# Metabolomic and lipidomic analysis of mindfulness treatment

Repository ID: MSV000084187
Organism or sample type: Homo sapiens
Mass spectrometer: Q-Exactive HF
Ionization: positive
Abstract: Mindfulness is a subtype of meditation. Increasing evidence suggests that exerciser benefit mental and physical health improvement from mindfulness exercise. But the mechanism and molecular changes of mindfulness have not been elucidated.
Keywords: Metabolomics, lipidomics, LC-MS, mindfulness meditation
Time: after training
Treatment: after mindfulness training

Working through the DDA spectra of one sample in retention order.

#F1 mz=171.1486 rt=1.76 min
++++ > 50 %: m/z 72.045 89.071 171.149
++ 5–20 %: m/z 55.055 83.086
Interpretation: C9H19N2O+; most likely C9H18N2O as [M+H]+. No structure assigned. Estimated probability 0.91.
Possible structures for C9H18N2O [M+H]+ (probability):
- 3-Cyclohexyl-1,1-dimethylurea, CN(C)C(=O)NC1CCCCC1, p=0.28
- something else, p=0.72

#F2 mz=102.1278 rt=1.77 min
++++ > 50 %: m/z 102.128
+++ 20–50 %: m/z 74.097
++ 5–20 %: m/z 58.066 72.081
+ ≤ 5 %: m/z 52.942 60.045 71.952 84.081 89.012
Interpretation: C6H16N+; most likely C6H15N as [M+H]+. No structure assigned. Class: Organonitrogen compounds. Estimated probability 0.91.
Possible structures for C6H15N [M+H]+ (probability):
- Triethylamine, CCN(CC)CC, p=0.44
- something else, p=0.56

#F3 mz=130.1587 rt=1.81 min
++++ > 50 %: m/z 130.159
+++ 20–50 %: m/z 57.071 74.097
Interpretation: Assigned ions: 74.097 C4H12N+, 57.071 C4H9+. The ion is C8H20N+. Class: Organonitrogen compounds. Estimated probability 1.00.

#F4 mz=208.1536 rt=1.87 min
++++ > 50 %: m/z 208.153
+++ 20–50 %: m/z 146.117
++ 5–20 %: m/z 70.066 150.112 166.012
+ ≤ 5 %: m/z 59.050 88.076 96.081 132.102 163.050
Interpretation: The ion is C9H22NO4+. Estimated probability 1.00.
Possible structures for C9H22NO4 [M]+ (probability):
- tris(2-hydroxyethyl)-(2-hydroxypropyl)azanium, CC(O)C[N+](CCO)(CCO)CCO, p=0.19
- something else, p=0.81

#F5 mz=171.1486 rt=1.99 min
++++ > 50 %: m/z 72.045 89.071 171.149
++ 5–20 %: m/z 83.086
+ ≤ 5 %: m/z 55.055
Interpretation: Assigned ions: 89.071 C3H9N2O+, 72.045 C3H6NO+. C9H19N2O+; most likely C9H18N2O as [M+H]+. No structure assigned. Estimated probability 0.91.
Possible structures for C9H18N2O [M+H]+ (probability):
- 3-Cyclohexyl-1,1-dimethylurea, CN(C)C(=O)NC1CCCCC1, p=0.28
- something else, p=0.72

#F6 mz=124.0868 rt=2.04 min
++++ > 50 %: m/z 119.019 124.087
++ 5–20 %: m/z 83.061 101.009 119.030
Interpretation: Unknown.

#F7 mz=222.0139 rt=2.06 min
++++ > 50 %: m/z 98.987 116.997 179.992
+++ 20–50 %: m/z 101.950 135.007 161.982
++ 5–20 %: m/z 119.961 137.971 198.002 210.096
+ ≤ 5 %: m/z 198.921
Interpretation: Unknown.

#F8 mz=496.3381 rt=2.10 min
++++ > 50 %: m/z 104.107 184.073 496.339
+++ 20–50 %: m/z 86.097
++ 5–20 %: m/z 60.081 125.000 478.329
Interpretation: [M+H]+ of LPC 16:0, C24H50NO7P (rule-based lipid annotation).

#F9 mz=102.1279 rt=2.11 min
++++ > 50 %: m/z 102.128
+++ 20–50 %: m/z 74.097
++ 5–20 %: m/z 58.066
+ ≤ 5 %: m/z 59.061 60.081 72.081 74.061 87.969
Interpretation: Fragment formulas: 74.097 C4H12N+, 72.081 C4H10N+, 60.081 C3H10N+, 58.066 C3H8N+. C6H16N+; most likely C6H15N as [M+H]+. No structure assigned. Class: Organonitrogen compounds. Estimated probability 0.90.
Possible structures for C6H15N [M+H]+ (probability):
- Triethylamine, CCN(CC)CC, p=0.45
- something else, p=0.55

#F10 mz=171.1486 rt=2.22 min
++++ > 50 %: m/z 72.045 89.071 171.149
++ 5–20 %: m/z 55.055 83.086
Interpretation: C9H19N2O+; most likely C9H18N2O as [M+H]+. No structure assigned. Estimated probability 0.91.
Possible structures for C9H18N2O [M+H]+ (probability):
- 3-Cyclohexyl-1,1-dimethylurea, CN(C)C(=O)NC1CCCCC1, p=0.28
- something else, p=0.72

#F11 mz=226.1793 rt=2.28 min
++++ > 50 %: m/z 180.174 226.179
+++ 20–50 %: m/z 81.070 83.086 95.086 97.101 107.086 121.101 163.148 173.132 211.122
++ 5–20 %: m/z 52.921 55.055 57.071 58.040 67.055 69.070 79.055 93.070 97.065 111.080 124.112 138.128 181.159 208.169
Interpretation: Fragment formulas: 180.174 C12H22N+, 163.148 C12H19+, 107.086 C8H11+, 95.086 C7H11+, 83.086 C6H11+, 81.070 C6H9+. The ion is C13H24NO2+. Estimated probability 1.00.

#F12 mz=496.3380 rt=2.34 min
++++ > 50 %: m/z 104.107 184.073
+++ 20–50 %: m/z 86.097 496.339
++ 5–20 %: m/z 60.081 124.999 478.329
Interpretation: Level 3: LPC 16:0 | C24H50NO7P | [M+H]+. Branching and the place of the chain on the backbone are not determined.

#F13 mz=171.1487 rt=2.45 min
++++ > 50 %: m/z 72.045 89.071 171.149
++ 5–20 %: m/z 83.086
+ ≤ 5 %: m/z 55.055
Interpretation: C9H19N2O+; most likely C9H18N2O as [M+H]+. No structure assigned. Estimated probability 0.91.
Possible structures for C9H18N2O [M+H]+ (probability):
- 3-Cyclohexyl-1,1-dimethylurea, CN(C)C(=O)NC1CCCCC1, p=0.28
- something else, p=0.72

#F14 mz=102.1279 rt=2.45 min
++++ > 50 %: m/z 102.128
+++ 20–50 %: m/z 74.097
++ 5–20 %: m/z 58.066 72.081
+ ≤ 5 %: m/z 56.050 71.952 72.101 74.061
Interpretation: Fragment formulas: 74.097 C4H12N+, 72.081 C4H10N+, 58.066 C3H8N+. C6H16N+; most likely C6H15N as [M+H]+. No structure assigned. Class: Organonitrogen compounds. Estimated probability 0.92.
Possible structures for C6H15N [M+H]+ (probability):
- Triethylamine, CCN(CC)CC, p=0.45
- something else, p=0.55

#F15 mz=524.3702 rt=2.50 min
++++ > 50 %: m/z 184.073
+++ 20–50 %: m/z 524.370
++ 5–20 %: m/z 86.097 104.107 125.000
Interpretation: Peaks explained: 184.073 C5H15NO4P+, 125.000 C2H6O4P+, 104.107 C5H14NO+, 86.097 C5H12N+. Lipid: LPC 18:0 (C26H54NO7P, [M+H]+).

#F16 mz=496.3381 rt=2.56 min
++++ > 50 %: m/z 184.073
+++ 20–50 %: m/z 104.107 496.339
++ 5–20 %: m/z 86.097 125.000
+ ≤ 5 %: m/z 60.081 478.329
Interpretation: lysophosphatidylcholine; LPC 16:0; C24H50NO7P; [M+H]+. The spectrum gives chain length, not branching or attachment site.

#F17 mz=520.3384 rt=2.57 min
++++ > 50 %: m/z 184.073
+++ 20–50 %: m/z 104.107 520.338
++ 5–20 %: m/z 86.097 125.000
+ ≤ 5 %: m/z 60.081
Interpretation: Main product ions: 184.073 C5H15NO4P+, 125.000 C2H6O4P+, 104.107 C5H14NO+, 86.097 C5H12N+. lysophosphatidylcholine; LPC 18:2; C26H50NO7P; [M+H]+.

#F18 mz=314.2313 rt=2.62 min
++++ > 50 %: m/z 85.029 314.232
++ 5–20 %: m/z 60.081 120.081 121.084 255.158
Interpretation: CAR 10:1, C17H31NO4, [M+H]+; acylcarnitine by its class-specific fragments.

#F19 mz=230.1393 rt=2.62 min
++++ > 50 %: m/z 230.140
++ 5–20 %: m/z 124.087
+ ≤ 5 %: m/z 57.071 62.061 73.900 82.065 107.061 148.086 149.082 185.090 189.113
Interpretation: The ion is C12H16N5+. Class: Diazines. Estimated probability 0.94.

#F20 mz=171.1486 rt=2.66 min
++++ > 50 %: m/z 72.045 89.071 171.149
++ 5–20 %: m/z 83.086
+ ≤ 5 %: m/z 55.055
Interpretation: Fragment formulas: 89.071 C3H9N2O+, 72.045 C3H6NO+. C9H19N2O+; most likely C9H18N2O as [M+H]+. No structure assigned. Estimated probability 0.91.
Possible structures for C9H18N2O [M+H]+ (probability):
- 3-Cyclohexyl-1,1-dimethylurea, CN(C)C(=O)NC1CCCCC1, p=0.28
- something else, p=0.72

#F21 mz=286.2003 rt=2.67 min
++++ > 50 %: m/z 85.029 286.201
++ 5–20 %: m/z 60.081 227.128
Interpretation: Main product ions: 227.128 C12H19O4+, 85.029 C4H5O2+, 60.081 C3H10N+. The ion is C15H28NO4+. Class: Fatty Acyls. Estimated probability 1.00.

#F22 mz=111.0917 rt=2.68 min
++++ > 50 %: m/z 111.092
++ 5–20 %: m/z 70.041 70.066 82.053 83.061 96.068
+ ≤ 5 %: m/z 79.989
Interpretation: The ion is C6H11N2+. Estimated probability 1.00.
